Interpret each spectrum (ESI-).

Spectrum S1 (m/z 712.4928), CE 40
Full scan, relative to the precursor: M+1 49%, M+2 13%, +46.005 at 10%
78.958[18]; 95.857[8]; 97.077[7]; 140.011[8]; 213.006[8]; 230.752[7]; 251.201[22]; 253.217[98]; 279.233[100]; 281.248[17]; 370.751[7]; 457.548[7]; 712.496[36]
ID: Head-group and chain ions give phosphatidylethanolamine: PE 16:1_18:2, C39H72NO8P, [M-H]-. Retention 5.0 min.
Peak formulas, by exact mass: 712.496 C39H71NO8P- (precursor); 281.248 C18H33O2-; 279.233 C18H31O2-; 253.217 C16H29O2-; 251.201 C16H27O2-

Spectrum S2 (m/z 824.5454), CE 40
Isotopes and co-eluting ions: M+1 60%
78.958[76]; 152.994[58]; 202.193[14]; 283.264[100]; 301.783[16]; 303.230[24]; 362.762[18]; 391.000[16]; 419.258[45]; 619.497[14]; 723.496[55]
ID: Lipid PS 39:4 (C45H80NO10P, [M-H]-); chains and positions are not fixed. (p = 0.95). Retention 5.0 min.
Peak formulas, by exact mass: 723.496 C41H72O8P-; 619.497 C41H65NO3-•; 419.258 C28H35O3-; 283.264 C18H35O2-

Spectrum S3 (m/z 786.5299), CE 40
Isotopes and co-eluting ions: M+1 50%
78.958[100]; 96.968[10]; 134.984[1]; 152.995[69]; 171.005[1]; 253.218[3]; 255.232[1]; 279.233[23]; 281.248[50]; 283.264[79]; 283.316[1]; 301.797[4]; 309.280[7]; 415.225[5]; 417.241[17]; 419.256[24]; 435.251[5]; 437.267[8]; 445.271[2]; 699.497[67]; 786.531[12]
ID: [M-H]- of PS 36:2, C42H78NO10P (rule-based lipid annotation). Retention 5.1 min.
Peak formulas, by exact mass: 786.531 C42H77NO10P- (precursor); 699.497 C39H72O8P- (C3H5NO2 lost); 437.267 C21H42O7P-; 435.251 C21H40O7P-; 419.256 C21H40O6P-; 417.241 C21H38O6P-; 415.225 C21H36O6P-; 309.280 C20H37O2-; 283.264 C18H35O2-; 281.248 C18H33O2-; 279.233 C18H31O2-; 152.995 C3H6O5P-

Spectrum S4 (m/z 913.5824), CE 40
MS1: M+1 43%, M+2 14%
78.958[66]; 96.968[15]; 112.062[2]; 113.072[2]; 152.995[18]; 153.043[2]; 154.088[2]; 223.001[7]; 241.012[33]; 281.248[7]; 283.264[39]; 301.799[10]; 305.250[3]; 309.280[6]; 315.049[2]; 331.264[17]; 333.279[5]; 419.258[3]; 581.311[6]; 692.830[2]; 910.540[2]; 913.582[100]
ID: Level 3: PI 18:0_22:4 | C49H87O13P | [M-H]-. Double-bond positions are not determined. Retention 5.2 min.
Peak formulas, by exact mass: 913.582 C49H86O13P- (precursor); 419.258 C28H35O3-; 333.279 C22H37O2-; 331.264 C22H35O2-; 309.280 C20H37O2-; 283.264 C18H35O2-; 281.248 C18H33O2-; 241.012 C6H10O8P-; 223.001 C6H8O7P-; 152.995 C3H6O5P-; 96.968 H2O4P-

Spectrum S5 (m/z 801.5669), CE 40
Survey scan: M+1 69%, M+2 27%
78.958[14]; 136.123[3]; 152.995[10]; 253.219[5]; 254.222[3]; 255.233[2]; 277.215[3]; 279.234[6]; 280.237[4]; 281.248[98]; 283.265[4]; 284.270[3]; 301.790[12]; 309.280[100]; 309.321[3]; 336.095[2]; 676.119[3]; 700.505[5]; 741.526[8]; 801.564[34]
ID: Lipid: PG 18:1_20:1 (C44H83O10P, [M-H]-). Retention 5.1 min.
Peak formulas, by exact mass: 801.564 C44H82O10P- (precursor); 309.280 C20H37O2-; 281.248 C18H33O2-; 152.995 C3H6O5P-

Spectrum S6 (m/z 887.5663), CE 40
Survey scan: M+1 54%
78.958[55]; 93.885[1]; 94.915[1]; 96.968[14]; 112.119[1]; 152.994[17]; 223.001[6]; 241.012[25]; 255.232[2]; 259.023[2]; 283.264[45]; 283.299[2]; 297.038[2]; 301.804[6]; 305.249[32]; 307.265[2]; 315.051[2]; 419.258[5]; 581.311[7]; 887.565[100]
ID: PI 18:0_20:3, C47H85O13P, [M-H]-; phosphatidylinositol by its class-specific fragments. Retention 5.1 min.
Peak formulas, by exact mass: 887.565 C47H84O13P- (precursor); 419.258 C28H35O3-; 305.249 C20H33O2-; 283.264 C18H35O2-; 241.012 C6H10O8P-; 223.001 C6H8O7P-

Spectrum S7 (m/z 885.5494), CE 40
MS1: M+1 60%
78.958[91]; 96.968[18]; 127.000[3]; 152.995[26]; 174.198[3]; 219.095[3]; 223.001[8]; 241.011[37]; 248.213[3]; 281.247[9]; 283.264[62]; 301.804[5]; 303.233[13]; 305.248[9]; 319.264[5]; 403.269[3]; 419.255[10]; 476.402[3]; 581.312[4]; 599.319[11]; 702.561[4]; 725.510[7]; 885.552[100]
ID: Level 3: PI 38:4 | C47H83O13P | [M-H]-. Retention 5.1 min.
Peak formulas, by exact mass: 885.552 C47H82O13P- (precursor); 725.510 C41H74O8P-; 599.319 C27H52O12P-; 419.255 C21H40O6P-; 319.264 C21H35O2-; 305.248 C20H33O2-; 303.233 C20H31O2-; 283.264 C18H35O2-; 281.247 C18H33O2-; 241.011 C6H10O8P-; 223.001 C6H8O7P-; 152.995 C3H6O5P-

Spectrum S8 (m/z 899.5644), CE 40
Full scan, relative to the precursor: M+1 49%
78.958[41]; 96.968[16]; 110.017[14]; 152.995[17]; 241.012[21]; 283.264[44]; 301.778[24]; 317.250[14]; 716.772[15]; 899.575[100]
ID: [M-H]- of PI 18:0_21:4, C48H85O13P (rule-based lipid annotation). Retention 5.2 min.
Peak formulas, by exact mass: 283.264 C18H35O2-; 241.012 C6H10O8P-; 152.995 C3H6O5P-

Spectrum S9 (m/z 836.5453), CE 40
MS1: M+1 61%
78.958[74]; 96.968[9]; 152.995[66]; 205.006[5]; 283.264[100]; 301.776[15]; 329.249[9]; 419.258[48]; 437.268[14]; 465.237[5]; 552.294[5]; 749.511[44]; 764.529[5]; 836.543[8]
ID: Lipid: PS 18:0_22:5 (C46H80NO10P, [M-H]-). Retention 5.1 min.
Peak formulas, by exact mass: 836.543 C46H79NO10P- (precursor); 749.511 C43H74O8P- (C3H5NO2 lost); 552.294 C25H47NO10P-; 329.249 C22H33O2-; 283.264 C18H35O2-; 205.006 C10H6O3P-; 152.995 C3H6O5P-

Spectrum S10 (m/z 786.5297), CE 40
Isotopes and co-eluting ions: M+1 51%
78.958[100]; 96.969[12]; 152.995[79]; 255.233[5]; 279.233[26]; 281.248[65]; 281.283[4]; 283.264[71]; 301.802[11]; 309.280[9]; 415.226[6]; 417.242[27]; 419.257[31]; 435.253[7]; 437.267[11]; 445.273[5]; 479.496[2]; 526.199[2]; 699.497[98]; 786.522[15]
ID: Fragments are those of a phosphatidylserine. Mass fits PS 36:2, C42H78NO10P, as [M-H]-. Retention 5.0 min.
Peak formulas, by exact mass: 786.522 C42H77NO10P- (precursor); 699.497 C39H72O8P- (C3H5NO2 lost); 445.273 C23H42O6P-; 437.267 C21H42O7P-; 419.257 C21H40O6P-; 417.242 C21H38O6P-; 309.280 C20H37O2-; 283.264 C18H35O2-; 281.248 C18H33O2-; 279.233 C18H31O2-; 255.233 C16H31O2-; 152.995 C3H6O5P-; 96.969 H2O4P-

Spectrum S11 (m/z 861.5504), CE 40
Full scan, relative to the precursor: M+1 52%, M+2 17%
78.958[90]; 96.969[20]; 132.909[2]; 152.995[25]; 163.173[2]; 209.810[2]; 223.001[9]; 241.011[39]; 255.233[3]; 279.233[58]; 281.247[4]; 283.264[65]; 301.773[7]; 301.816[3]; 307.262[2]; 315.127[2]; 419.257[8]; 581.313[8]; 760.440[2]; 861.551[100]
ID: Level 3: PI 18:0_18:2 | C45H83O13P | [M-H]-. Chain lengths come from the fragments; sn-positions and double-bond positions are open. Retention 5.0 min.
Peak formulas, by exact mass: 861.551 C45H82O13P- (precursor); 283.264 C18H35O2-; 279.233 C18H31O2-; 241.011 C6H10O8P-; 223.001 C6H8O7P-; 152.995 C3H6O5P-; 96.969 H2O4P-

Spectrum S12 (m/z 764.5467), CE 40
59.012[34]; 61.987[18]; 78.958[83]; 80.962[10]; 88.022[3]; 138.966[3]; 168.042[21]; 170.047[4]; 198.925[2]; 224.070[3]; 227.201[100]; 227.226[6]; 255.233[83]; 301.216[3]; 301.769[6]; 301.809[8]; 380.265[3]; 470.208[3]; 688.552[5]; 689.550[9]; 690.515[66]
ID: The ion is C40H79NO10P-. Likely class: Glycerophospholipids. (p = 0.92). Retention 5.1 min.
Peak formulas, by exact mass: 255.233 C16H31O2-; 227.201 C14H27O2-; 168.042 C8H8O4-•

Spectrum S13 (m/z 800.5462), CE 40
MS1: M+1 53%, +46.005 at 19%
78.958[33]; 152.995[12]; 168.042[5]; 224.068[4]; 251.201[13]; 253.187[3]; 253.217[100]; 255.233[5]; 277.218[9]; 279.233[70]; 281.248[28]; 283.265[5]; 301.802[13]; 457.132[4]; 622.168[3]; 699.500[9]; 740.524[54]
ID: phosphatidylcholine; PC 16:1_18:2; C42H78NO8P; [M+HCOO]-. Retention 5.0 min.
Peak formulas, by exact mass: 740.524 C41H75NO8P- (C2H4O2 lost); 281.248 C18H33O2-; 279.233 C18H31O2-; 277.218 C18H29O2-; 255.233 C16H31O2-; 253.217 C16H29O2-; 251.201 C16H27O2-

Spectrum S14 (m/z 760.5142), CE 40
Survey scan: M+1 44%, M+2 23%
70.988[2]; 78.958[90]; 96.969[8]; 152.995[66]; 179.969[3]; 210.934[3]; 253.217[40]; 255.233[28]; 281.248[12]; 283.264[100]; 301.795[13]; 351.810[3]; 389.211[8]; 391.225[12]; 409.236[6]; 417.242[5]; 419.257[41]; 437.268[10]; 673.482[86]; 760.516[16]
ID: Head-group and chain ions give phosphatidylserine: PS 16:1_18:0, C40H76NO10P, [M-H]-. Retention 5.0 min.
Peak formulas, by exact mass: 760.516 C40H75NO10P- (precursor); 673.482 C37H70O8P- (C3H5NO2 lost); 437.268 C21H42O7P-; 419.257 C21H40O6P-; 409.236 C19H38O7P-; 391.225 C19H36O6P-; 389.211 C26H29O3-; 283.264 C18H35O2-; 281.248 C18H33O2-; 255.233 C16H31O2-; 253.217 C16H29O2-; 152.995 C3H6O5P-; 96.969 H2O4P-

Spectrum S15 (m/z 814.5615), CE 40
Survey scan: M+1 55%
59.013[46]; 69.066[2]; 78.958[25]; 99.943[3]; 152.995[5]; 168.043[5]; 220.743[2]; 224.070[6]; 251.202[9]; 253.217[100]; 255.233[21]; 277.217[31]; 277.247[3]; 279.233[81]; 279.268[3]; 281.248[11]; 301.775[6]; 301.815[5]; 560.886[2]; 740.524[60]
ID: Fragments are those of a phosphatidylcholine. Mass fits PC 16:1_18:2, C42H78NO8P, as [M+CH3COO]-. Retention 5.0 min.
Peak formulas, by exact mass: 740.524 C41H75NO8P- (C3H6O2 lost); 281.248 C18H33O2-; 279.233 C18H31O2-; 277.217 C18H29O2-; 255.233 C16H31O2-; 253.217 C16H29O2-; 251.202 C16H27O2-; 224.070 C7H15NO5P-; 168.043 C4H11NO4P-; 152.995 C3H6O5P-

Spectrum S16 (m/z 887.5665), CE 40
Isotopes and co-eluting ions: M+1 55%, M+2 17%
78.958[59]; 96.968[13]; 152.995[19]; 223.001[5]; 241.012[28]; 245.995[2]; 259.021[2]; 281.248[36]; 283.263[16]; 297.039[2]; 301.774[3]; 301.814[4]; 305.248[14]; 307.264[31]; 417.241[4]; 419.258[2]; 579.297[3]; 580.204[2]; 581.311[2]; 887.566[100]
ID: Fragments are those of a phosphatidylinositol. Mass fits PI 38:3, C47H85O13P, as [M-H]-. Retention 5.0 min.
Peak formulas, by exact mass: 887.566 C47H84O13P- (precursor); 417.241 C21H38O6P-; 307.264 C20H35O2-; 305.248 C20H33O2-; 283.263 C18H35O2-; 281.248 C18H33O2-; 259.021 C6H12O9P-; 241.012 C6H10O8P-; 223.001 C6H8O7P-; 152.995 C3H6O5P-

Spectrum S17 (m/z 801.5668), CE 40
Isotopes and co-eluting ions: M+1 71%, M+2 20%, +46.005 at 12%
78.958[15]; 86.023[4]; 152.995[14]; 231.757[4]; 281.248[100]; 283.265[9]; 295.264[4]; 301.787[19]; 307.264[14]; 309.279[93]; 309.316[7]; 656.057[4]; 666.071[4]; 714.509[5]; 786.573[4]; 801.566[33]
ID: phosphatidylglycerol (or its isomer BMP); PG 18:1_20:1; C44H83O10P; [M-H]-. Chain lengths come from the fragments; sn-positions and double-bond positions are open. Retention 5.2 min.
Peak formulas, by exact mass: 801.566 C44H82O10P- (precursor); 309.316 C21H41O-; 309.279 C20H37O2-; 307.264 C20H35O2-; 295.264 C19H35O2-; 281.248 C18H33O2-; 152.995 C3H6O5P-

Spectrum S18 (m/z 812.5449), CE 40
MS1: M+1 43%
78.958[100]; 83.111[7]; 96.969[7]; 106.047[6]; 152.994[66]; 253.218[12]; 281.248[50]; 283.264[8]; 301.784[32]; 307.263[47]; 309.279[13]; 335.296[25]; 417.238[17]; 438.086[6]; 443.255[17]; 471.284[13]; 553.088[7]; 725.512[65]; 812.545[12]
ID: Lipid: PS 18:1_20:2 (C44H80NO10P, [M-H]-). Chain lengths come from the fragments; sn-positions and double-bond positions are open. Retention 5.1 min.
Peak formulas, by exact mass: 812.545 C44H79NO10P- (precursor); 725.512 C41H74O8P- (C3H5NO2 lost); 443.255 C23H40O6P-; 335.296 C22H39O2-; 309.279 C20H37O2-; 307.263 C20H35O2-; 283.264 C18H35O2-; 281.248 C18H33O2-; 253.218 C16H29O2-; 96.969 H2O4P-

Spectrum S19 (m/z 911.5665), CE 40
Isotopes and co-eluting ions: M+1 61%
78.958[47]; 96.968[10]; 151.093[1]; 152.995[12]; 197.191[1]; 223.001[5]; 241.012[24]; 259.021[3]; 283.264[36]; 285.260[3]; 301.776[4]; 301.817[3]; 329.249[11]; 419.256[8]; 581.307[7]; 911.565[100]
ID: PI 18:0_22:5, C49H85O13P, [M-H]-; phosphatidylinositol by its class-specific fragments. Retention 5.1 min.
Peak formulas, by exact mass: 911.565 C49H84O13P- (precursor); 581.307 C27H50O11P-; 419.256 C21H40O6P-; 329.249 C22H33O2-; 283.264 C18H35O2-; 259.021 C6H12O9P-; 241.012 C6H10O8P-; 223.001 C6H8O7P-; 152.995 C3H6O5P-

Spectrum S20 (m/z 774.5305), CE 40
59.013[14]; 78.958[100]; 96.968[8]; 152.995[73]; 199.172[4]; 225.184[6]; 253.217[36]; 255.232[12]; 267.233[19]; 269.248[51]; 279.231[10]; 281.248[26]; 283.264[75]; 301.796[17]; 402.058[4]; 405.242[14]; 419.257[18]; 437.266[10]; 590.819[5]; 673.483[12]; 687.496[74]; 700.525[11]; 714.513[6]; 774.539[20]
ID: PS 35:1, C41H78NO10P, [M-H]-; phosphatidylserine by its class-specific fragments. Retention 5.1 min.
Peak formulas, by exact mass: 687.496 C38H72O8P- (C3H5NO2 lost); 673.483 C40H68NO5P-•; 437.266 C21H42O7P-; 419.257 C21H40O6P-; 405.242 C20H38O6P-; 283.264 C18H35O2-; 281.248 C18H33O2-; 269.248 C17H33O2-; 267.233 C17H31O2-; 255.232 C16H31O2-; 253.217 C16H29O2-; 152.995 C3H6O5P-

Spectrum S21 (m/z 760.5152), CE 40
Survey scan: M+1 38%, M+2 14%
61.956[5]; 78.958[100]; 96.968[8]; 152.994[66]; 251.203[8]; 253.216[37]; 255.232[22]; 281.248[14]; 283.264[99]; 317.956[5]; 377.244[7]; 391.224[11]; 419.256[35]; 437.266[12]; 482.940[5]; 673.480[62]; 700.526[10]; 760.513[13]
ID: Level 3: PS 34:1 | C40H76NO10P | [M-H]-. Retention 5.2 min.
Peak formulas, by exact mass: 760.513 C40H75NO10P- (precursor); 673.480 C37H70O8P- (C3H5NO2 lost); 437.266 C21H42O7P-; 419.256 C21H40O6P-; 391.224 C19H36O6P-; 283.264 C18H35O2-; 281.248 C18H33O2-; 255.232 C16H31O2-; 253.216 C16H29O2-

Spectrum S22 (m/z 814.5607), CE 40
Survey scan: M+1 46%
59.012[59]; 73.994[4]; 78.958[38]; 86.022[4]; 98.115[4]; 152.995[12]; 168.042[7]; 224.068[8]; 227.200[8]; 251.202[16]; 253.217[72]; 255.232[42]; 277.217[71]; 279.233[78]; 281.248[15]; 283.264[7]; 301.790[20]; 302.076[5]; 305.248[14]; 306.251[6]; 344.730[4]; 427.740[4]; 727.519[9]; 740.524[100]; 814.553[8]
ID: Fragments are those of a phosphatidylcholine. Mass fits PC 34:3, C42H78NO8P, as [M+CH3COO]-. Retention 5.1 min.
Peak formulas, by exact mass: 814.553 C44H81NO10P- (precursor); 740.524 C41H75NO8P- (C3H6O2 lost); 305.248 C20H33O2-; 283.264 C18H35O2-; 281.248 C18H33O2-; 279.233 C18H31O2-; 277.217 C18H29O2-; 255.232 C16H31O2-; 253.217 C16H29O2-; 251.202 C16H27O2-; 224.068 C7H15NO5P-; 168.042 C4H11NO4P-; 152.995 C3H6O5P-

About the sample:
Source: Homo sapiens; Rickettsia parkeri
Instrument: Thermo Q Exactive HF hybrid Orbitrap
Strain: A549
Treatment: Rickettsia parkeri infection
Material: A549 cells
Time: 4 days
Title: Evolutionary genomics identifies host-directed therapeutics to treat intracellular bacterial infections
